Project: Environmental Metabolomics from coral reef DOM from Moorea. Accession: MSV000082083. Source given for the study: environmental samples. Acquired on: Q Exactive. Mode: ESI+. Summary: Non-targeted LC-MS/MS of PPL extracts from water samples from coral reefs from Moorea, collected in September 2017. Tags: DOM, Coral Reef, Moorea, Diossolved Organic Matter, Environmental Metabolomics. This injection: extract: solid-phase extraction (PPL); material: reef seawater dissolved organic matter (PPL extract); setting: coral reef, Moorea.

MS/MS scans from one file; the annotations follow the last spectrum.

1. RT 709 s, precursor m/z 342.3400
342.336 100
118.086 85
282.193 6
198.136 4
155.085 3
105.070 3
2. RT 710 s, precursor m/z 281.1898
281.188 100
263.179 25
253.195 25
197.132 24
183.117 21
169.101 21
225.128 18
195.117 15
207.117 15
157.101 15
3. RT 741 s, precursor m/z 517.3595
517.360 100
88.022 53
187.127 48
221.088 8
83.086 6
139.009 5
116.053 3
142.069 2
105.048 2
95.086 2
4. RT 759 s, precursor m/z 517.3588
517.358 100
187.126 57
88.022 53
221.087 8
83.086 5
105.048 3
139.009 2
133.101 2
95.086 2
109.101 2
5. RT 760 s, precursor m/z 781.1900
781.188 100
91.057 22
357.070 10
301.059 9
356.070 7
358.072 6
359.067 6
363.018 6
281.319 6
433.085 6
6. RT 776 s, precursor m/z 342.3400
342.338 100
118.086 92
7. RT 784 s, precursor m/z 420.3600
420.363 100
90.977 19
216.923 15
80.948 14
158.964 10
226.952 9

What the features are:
1 (342.3400): Unknown.
2 (281.1898): Unassigned.
3 (517.3595): Unassigned.
4 (517.3588): Unknown.
5 (781.1900): Unassigned.
6 (342.3400): Not annotated.
7 (420.3600): No confident match or formula.
